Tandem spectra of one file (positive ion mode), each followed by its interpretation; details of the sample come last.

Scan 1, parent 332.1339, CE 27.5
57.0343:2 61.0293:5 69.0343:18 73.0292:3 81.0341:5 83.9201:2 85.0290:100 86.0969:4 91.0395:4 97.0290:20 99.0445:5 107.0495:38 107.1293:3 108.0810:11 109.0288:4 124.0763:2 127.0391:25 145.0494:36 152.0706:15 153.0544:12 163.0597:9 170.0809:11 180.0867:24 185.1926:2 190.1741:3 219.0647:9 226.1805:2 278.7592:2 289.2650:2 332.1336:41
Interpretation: Composition C14H22NO8+; not identified further. Class: Organooxygen compounds.
Peaks: 61.0293 C2H5O2+; 69.0343 C4H5O+; 81.0341 C5H5O+; 85.0290 C4H5O2+; 91.0395 C3H7O3+; 97.0290 C5H5O2+; 99.0445 C5H7O2+; 107.0495 C7H7O+; 109.0288 C6H5O2+; 127.0391 C6H7O3+; 145.0494 C6H9O4+; 152.0706 C8H10NO2+; 153.0544 C8H9O3+; 163.0597 C6H11O5+; 170.0809 C8H12NO3+; 180.0867 C6H14NO5+; 219.0647 C12H11O4+; 332.1336 C14H22NO8+ (precursor)

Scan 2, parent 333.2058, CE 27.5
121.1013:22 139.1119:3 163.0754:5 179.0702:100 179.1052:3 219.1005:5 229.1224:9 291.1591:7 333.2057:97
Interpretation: Ion C20H29O4+, likely [M+H]+ of C20H28O4; structure open. Class: Prenol lipids.
Peaks: 121.1013 C9H13+; 163.0754 C10H11O2+; 179.0702 C10H11O3+; 229.1224 C15H17O2+; 291.1591 C17H23O4+ (C3H6 lost); 333.2057 C20H29O4+ (precursor)

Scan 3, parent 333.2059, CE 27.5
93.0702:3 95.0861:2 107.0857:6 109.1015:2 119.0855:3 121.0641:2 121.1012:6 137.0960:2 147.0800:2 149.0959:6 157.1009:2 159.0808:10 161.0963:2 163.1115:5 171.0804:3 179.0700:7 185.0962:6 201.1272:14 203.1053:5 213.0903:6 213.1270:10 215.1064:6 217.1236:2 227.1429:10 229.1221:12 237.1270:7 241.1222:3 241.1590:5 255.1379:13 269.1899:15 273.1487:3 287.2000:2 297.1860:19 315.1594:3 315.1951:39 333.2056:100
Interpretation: Composition C20H29O4+; not identified further.
Peaks: 93.0702 C7H9+; 95.0861 C7H11+; 107.0857 C8H11+; 109.1015 C8H13+; 119.0855 C9H11+; 121.0641 C8H9O+; 121.1012 C9H13+; 137.0960 C9H13O+; 147.0800 C10H11O+; 149.0959 C10H13O+; 157.1009 C12H13+; 159.0808 C11H11O+; 161.0963 C11H13O+; 163.1115 C11H15O+; 171.0804 C12H11O+; 179.0700 C10H11O3+; 185.0962 C13H13O+; 201.1272 C14H17O+; 213.1270 C15H17O+; 215.1064 C14H15O2+; 227.1429 C16H19O+; 229.1221 C15H17O2+; 237.1270 C17H17O+ (C3H12O3 lost); 241.1590 C17H21O+ (C3H8O3 lost); 255.1379 C17H19O2+ (C3H10O2 lost); 269.1899 C19H25O+ (CH2O2 + H2O lost); 273.1487 C17H21O3+ (C3H8O lost); 287.2000 C19H27O2+ (CH2O2 lost); 297.1860 C20H25O2+ (2 H2O lost); 315.1951 C20H27O3+ (H2O lost); 333.2056 C20H29O4+ (precursor)

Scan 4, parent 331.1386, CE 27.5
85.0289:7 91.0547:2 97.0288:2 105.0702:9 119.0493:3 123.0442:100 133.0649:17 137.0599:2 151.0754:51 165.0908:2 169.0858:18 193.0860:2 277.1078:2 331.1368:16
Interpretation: Ion C15H23O8+; neutral C15H22O8, RDBE 5; structure open.
Peaks: 85.0289 C4H5O2+; 105.0702 C8H9+; 123.0442 C7H7O2+; 133.0649 C9H9O+; 151.0754 C9H11O2+; 169.0858 C9H13O3+; 331.1368 C15H23O8+ (precursor)

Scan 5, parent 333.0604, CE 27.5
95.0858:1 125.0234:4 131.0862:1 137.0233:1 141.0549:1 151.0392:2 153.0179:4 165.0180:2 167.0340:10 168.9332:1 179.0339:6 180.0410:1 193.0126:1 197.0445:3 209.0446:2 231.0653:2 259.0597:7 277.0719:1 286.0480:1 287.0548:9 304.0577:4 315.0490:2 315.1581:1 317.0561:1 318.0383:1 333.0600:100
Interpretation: Composition C16H13O8+; not identified further. Class: Flavonoids.
Peaks: 125.0234 C6H5O3+; 137.0233 C7H5O3+; 151.0392 C8H7O3+; 153.0179 C7H5O4+; 165.0180 C8H5O4+; 167.0340 C8H7O4+; 179.0339 C9H7O4+; 193.0126 C9H5O5+; 197.0445 C9H9O5+; 209.0446 C10H9O5+; 231.0653 C13H11O4+; 259.0597 C14H11O5+ (C2H2O3 lost); 277.0719 C14H13O6+ (C2O2 lost); 287.0548 C15H11O6+ (CH2O2 lost); 304.0577 C15H12O7+•; 333.0600 C16H13O8+ (precursor)

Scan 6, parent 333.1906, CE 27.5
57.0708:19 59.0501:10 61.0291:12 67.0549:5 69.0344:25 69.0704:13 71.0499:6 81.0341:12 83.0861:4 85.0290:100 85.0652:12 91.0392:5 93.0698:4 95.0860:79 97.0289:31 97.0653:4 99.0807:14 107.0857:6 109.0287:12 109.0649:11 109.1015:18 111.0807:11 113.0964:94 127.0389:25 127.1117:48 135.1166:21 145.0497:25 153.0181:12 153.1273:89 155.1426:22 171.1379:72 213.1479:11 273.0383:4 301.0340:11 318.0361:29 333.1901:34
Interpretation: Composition C16H29O7+; not identified further.
Peaks: 57.0708 C4H9+; 59.0501 C3H7O+; 61.0291 C2H5O2+; 67.0549 C5H7+; 69.0344 C4H5O+; 69.0704 C5H9+; 71.0499 C4H7O+; 81.0341 C5H5O+; 83.0861 C6H11+; 85.0290 C4H5O2+; 85.0652 C5H9O+; 91.0392 C3H7O3+; 95.0860 C7H11+; 97.0289 C5H5O2+; 99.0807 C6H11O+; 107.0857 C8H11+; 109.0287 C6H5O2+; 109.0649 C7H9O+; 109.1015 C8H13+; 111.0807 C7H11O+; 113.0964 C7H13O+; 127.0389 C6H7O3+; 127.1117 C8H15O+; 135.1166 C10H15+; 145.0497 C6H9O4+; 153.0181 C7H5O4+; 153.1273 C10H17O+; 155.1426 C10H19O+; 171.1379 C10H19O2+; 213.1479 C12H21O3+; 333.1901 C16H29O7+ (precursor)

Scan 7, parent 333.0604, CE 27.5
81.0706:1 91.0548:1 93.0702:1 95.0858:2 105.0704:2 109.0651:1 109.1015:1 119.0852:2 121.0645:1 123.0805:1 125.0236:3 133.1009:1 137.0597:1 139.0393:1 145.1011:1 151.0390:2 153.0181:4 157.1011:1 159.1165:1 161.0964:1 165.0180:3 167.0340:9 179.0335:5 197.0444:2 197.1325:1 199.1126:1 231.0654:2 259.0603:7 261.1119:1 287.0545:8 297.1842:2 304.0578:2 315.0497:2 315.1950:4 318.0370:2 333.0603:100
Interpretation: Composition C16H13O8+; not identified further. Class: Flavonoids.
Peaks: 91.0548 C7H7+; 105.0704 C8H9+; 121.0645 C8H9O+; 125.0236 C6H5O3+; 137.0597 C8H9O2+; 139.0393 C7H7O3+; 151.0390 C8H7O3+; 153.0181 C7H5O4+; 165.0180 C8H5O4+; 167.0340 C8H7O4+; 179.0335 C9H7O4+; 197.0444 C9H9O5+; 231.0654 C13H11O4+; 259.0603 C14H11O5+ (C2H2O3 lost); 287.0545 C15H11O6+ (CH2O2 lost); 304.0578 C15H12O7+•; 315.0497 C16H11O7+ (H2O lost); 318.0370 C15H10O8+•; 333.0603 C16H13O8+ (precursor)

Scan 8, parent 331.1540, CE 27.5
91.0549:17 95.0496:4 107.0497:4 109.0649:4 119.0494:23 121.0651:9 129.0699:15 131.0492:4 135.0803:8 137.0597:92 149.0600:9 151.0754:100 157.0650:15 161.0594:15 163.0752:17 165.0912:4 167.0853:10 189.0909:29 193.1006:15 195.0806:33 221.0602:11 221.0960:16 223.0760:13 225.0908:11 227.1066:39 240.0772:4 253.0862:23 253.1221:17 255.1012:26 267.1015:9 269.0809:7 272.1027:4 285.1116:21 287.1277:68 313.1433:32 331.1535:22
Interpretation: Composition C19H23O5+; not identified further.
Peaks: 91.0549 C7H7+; 95.0496 C6H7O+; 107.0497 C7H7O+; 109.0649 C7H9O+; 119.0494 C8H7O+; 121.0651 C8H9O+; 129.0699 C10H9+; 131.0492 C9H7O+; 135.0803 C9H11O+; 137.0597 C8H9O2+; 149.0600 C9H9O2+; 151.0754 C9H11O2+; 157.0650 C11H9O+; 161.0594 C10H9O2+; 163.0752 C10H11O2+; 165.0912 C10H13O2+; 167.0853 C13H11+; 189.0909 C12H13O2+; 193.1006 C15H13+; 195.0806 C14H11O+; 221.0960 C16H13O+; 225.0908 C15H13O2+; 227.1066 C15H15O2+; 253.0862 C16H13O3+ (C3H10O2 lost); 253.1221 C17H17O2+ (C2H6O3 lost); 255.1012 C16H15O3+ (C3H8O2 lost); 267.1015 C17H15O3+ (C2H8O2 lost); 269.0809 C16H13O4+ (C3H10O lost); 285.1116 C17H17O4+ (C2H6O lost); 287.1277 C17H19O4+ (C2H4O lost); 313.1433 C19H21O4+ (H2O lost); 331.1535 C19H23O5+ (precursor)

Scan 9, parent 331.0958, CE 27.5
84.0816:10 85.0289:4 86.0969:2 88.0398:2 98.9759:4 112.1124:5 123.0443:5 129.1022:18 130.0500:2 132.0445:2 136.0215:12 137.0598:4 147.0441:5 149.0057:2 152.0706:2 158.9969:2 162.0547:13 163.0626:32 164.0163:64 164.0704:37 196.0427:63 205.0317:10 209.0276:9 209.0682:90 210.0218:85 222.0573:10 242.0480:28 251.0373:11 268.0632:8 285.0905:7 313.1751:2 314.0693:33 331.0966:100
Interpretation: Ion C13H19N2O6S+, likely [M+H]+ of C13H18N2O6S; structure open. Class: Carboxylic acids and derivatives.
Candidates for C13H18N2O6S [M+H]+, with the chance of each: COc1cc(CC(N)C(=O)O)cc(SCC(N)C(=O)O)c1O, p=34%; COc1c(O)cc(CC(N)C(=O)O)cc1SCC(N)C(=O)O (in silico), p=5%; something else, p=61%
Peaks: 84.0816 C5H10N+; 85.0289 C4H5O2+; 112.1124 C7H14N+; 123.0443 C7H7O2+; 129.1022 C6H13N2O+; 136.0215 C7H6NS+; 137.0598 C8H9O2+; 147.0441 C9H7O2+; 162.0547 C9H8NO2+; 163.0626 C9H9NO2+•; 164.0163 C8H6NOS+; 164.0704 C9H10NO2+; 196.0427 C9H10NO2S+; 205.0317 C11H9O2S+; 209.0276 C10H9O3S+; 209.0682 C10H11NO4+•; 210.0218 C9H8NO3S+; 242.0480 C10H12NO4S+ (C3H7NO2 lost); 251.0373 C12H11O4S+ (CH8N2O2 lost); 268.0632 C12H14NO4S+ (CH5NO2 lost); 285.0905 C12H17N2O4S+ (CH2O2 lost); 314.0693 C13H16NO6S+ (NH3 lost); 331.0966 C13H19N2O6S+ (precursor)

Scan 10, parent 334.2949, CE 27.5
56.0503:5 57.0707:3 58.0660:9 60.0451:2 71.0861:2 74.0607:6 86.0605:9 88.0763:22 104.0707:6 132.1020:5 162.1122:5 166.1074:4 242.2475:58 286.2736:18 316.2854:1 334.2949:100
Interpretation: Ion C18H40NO4+, likely [M+H]+ of C18H39NO4; structure open. Class: Organonitrogen compounds.
Candidates for C18H39NO4 [M+H]+, with the chance of each: CCCCCCCCCCCC[N+]([O-])(CCO)CCOCCO (in silico), p=12%; 3-[2,3-dihydroxypropyl(dodecyl)amino]propane-1,2-diol, CCCCCCCCCCCCN(CC(O)CO)CC(O)CO, p=11%; something else, p=77%
Peaks: 56.0503 C3H6N+; 57.0707 C4H9+; 58.0660 C3H8N+; 74.0607 C3H8NO+; 86.0605 C4H8NO+; 88.0763 C4H10NO+; 104.0707 C4H10NO2+; 132.1020 C6H14NO2+; 162.1122 C7H16NO3+; 166.1074 C6H16NO4+; 242.2475 C15H32NO+ (C3H8O3 lost); 286.2736 C17H36NO2+ (CH4O2 lost); 334.2949 C18H40NO4+ (precursor)

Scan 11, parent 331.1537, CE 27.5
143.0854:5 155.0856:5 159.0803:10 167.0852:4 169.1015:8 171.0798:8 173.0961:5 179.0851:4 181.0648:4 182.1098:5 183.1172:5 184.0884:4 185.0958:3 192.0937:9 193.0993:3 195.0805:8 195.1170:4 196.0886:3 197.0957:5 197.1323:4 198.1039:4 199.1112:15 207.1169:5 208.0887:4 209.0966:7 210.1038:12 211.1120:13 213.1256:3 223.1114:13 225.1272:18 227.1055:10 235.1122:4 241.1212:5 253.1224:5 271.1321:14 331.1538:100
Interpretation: Composition C19H23O5+; not identified further.
Peaks: 143.0854 C11H11+; 155.0856 C12H11+; 159.0803 C11H11O+; 167.0852 C13H11+; 169.1015 C13H13+; 171.0798 C12H11O+; 173.0961 C12H13O+; 179.0851 C14H11+; 181.0648 C13H9O+; 182.1098 C14H14+•; 183.1172 C14H15+; 184.0884 C13H12O+•; 185.0958 C13H13O+; 192.0937 C15H12+•; 195.0805 C14H11O+; 195.1170 C15H15+; 196.0886 C14H12O+•; 197.0957 C14H13O+; 197.1323 C15H17+; 198.1039 C14H14O+•; 199.1112 C14H15O+; 207.1169 C16H15+; 208.0887 C15H12O+•; 209.0966 C15H13O+; 210.1038 C15H14O+•; 211.1120 C15H15O+; 223.1114 C16H15O+; 225.1272 C16H17O+; 235.1122 C17H15O+ (C2H8O4 lost); 253.1224 C17H17O2+ (C2H6O3 lost); 271.1321 C17H19O3+ (C2H4O2 lost); 331.1538 C19H23O5+ (precursor)

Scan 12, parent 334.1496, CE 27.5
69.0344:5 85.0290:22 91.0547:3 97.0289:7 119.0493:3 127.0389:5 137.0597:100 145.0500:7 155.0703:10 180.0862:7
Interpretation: Ion C14H24NO8+, likely [M+NH4]+ of C14H20O8; structure open. Class: Organooxygen compounds.
Candidates for C14H20O8 [M+NH4]+, with the chance of each: 2-Hydroxy-4-(2-hydroxyethyl)phenyl-beta-D-glucopyranoside, OCCc1ccc(OC2OC(CO)C(O)C(O)C2O)c(O)c1, p=20%; Cimidahurinine, OCCc1ccc(O)c(OC2OC(CO)C(O)C(O)C2O)c1, p=9%; something else, p=71%
Peaks: 69.0344 C4H5O+; 85.0290 C4H5O2+; 97.0289 C5H5O2+; 127.0389 C6H7O3+; 137.0597 C8H9O2+; 145.0500 C6H9O4+; 155.0703 C8H11O3+; 180.0862 C6H14NO5+

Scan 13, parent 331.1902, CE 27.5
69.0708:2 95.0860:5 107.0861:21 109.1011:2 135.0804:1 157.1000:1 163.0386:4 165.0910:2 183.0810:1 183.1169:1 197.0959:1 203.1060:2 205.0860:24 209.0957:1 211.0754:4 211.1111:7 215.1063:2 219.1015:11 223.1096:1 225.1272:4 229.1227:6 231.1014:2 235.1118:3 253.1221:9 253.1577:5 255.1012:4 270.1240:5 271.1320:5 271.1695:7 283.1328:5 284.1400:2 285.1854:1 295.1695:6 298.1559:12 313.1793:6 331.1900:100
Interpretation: Composition C20H27O4+; not identified further.
Peaks: 69.0708 C5H9+; 95.0860 C7H11+; 107.0861 C8H11+; 109.1011 C8H13+; 135.0804 C9H11O+; 163.0386 C9H7O3+; 165.0910 C10H13O2+; 183.0810 C13H11O+; 183.1169 C14H15+; 197.0959 C14H13O+; 203.1060 C13H15O2+; 205.0860 C12H13O3+; 211.1111 C15H15O+; 215.1063 C14H15O2+; 219.1015 C13H15O3+; 225.1272 C16H17O+; 229.1227 C15H17O2+; 231.1014 C14H15O3+; 235.1118 C17H15O+ (C3H12O3 lost); 253.1221 C17H17O2+ (C3H10O2 lost); 271.1695 C18H23O2+ (C2H4O2 lost); 283.1328 C18H19O3+ (C2H8O lost); 285.1854 C19H25O2+ (CH2O2 lost); 295.1695 C20H23O2+ (2 H2O lost); 298.1559 C19H22O3+•; 313.1793 C20H25O3+ (H2O lost); 331.1900 C20H27O4+ (precursor)

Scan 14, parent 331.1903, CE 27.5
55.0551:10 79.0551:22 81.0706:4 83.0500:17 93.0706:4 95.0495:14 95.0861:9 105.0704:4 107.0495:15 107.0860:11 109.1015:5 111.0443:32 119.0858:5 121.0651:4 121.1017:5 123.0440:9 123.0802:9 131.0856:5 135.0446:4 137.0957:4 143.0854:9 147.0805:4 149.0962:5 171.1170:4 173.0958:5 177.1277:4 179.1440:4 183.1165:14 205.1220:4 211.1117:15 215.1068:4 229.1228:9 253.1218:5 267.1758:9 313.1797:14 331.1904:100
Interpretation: Composition C20H27O4+; not identified further.
Peaks: 55.0551 C4H7+; 79.0551 C6H7+; 81.0706 C6H9+; 83.0500 C5H7O+; 93.0706 C7H9+; 95.0495 C6H7O+; 95.0861 C7H11+; 105.0704 C8H9+; 107.0495 C7H7O+; 107.0860 C8H11+; 109.1015 C8H13+; 111.0443 C6H7O2+; 119.0858 C9H11+; 121.0651 C8H9O+; 121.1017 C9H13+; 123.0440 C7H7O2+; 123.0802 C8H11O+; 131.0856 C10H11+; 135.0446 C8H7O2+; 137.0957 C9H13O+; 143.0854 C11H11+; 147.0805 C10H11O+; 149.0962 C10H13O+; 171.1170 C13H15+; 173.0958 C12H13O+; 177.1277 C12H17O+; 179.1440 C12H19O+; 183.1165 C14H15+; 205.1220 C13H17O2+; 211.1117 C15H15O+; 215.1068 C14H15O2+; 229.1228 C15H17O2+; 253.1218 C17H17O2+ (C3H10O2 lost); 313.1797 C20H25O3+ (H2O lost); 331.1904 C20H27O4+ (precursor)

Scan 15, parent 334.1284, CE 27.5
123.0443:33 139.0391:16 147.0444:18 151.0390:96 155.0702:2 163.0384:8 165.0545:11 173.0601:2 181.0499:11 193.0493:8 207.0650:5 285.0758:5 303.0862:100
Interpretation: Composition C17H20NO6+; not identified further.
Peaks: 123.0443 C7H7O2+; 139.0391 C7H7O3+; 147.0444 C9H7O2+; 151.0390 C8H7O3+; 163.0384 C9H7O3+; 165.0545 C9H9O3+; 181.0499 C9H9O4+; 193.0493 C10H9O4+; 207.0650 C11H11O4+; 285.0758 C16H13O5+ (CH7NO lost); 303.0862 C16H15O6+ (CH5N lost)

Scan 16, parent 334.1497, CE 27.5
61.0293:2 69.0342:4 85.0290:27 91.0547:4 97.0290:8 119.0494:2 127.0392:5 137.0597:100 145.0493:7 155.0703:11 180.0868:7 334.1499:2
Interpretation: Ion C14H24NO8+, likely [M+NH4]+ of C14H20O8; structure open. Class: Organooxygen compounds.
Candidates for C14H20O8 [M+NH4]+, with the chance of each: 2-Hydroxy-4-(2-hydroxyethyl)phenyl-beta-D-glucopyranoside, OCCc1ccc(OC2OC(CO)C(O)C(O)C2O)c(O)c1, p=20%; Cimidahurinine, OCCc1ccc(O)c(OC2OC(CO)C(O)C(O)C2O)c1, p=9%; something else, p=71%
Peaks: 69.0342 C4H5O+; 85.0290 C4H5O2+; 91.0547 C7H7+; 97.0290 C5H5O2+; 127.0392 C6H7O3+; 137.0597 C8H9O2+; 145.0493 C6H9O4+; 155.0703 C8H11O3+; 180.0868 C6H14NO5+; 334.1499 C14H24NO8+ (precursor)

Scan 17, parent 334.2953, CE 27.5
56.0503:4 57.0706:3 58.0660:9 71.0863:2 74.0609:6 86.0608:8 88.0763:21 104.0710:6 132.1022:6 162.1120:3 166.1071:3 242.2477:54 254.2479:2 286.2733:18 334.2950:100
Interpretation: Ion C18H40NO4+, likely [M+H]+ of C18H39NO4; structure open. Class: Organonitrogen compounds.
Candidates for C18H39NO4 [M+H]+, with the chance of each: CCCCCCCCCCCC[N+]([O-])(CCO)CCOCCO (in silico), p=12%; 3-[2,3-dihydroxypropyl(dodecyl)amino]propane-1,2-diol, CCCCCCCCCCCCN(CC(O)CO)CC(O)CO, p=11%; something else, p=77%
Peaks: 56.0503 C3H6N+; 57.0706 C4H9+; 58.0660 C3H8N+; 74.0609 C3H8NO+; 86.0608 C4H8NO+; 88.0763 C4H10NO+; 104.0710 C4H10NO2+; 132.1022 C6H14NO2+; 162.1120 C7H16NO3+; 166.1071 C6H16NO4+; 242.2477 C15H32NO+ (C3H8O3 lost); 254.2479 C16H32NO+ (C2H8O3 lost); 286.2733 C17H36NO2+ (CH4O2 lost); 334.2950 C18H40NO4+ (precursor)

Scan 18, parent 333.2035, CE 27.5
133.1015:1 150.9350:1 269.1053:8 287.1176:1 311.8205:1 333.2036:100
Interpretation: Not annotated.

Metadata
Source given for the study: Taxus wallichiana var. chinensis
Acquired on: Q Exactive
Data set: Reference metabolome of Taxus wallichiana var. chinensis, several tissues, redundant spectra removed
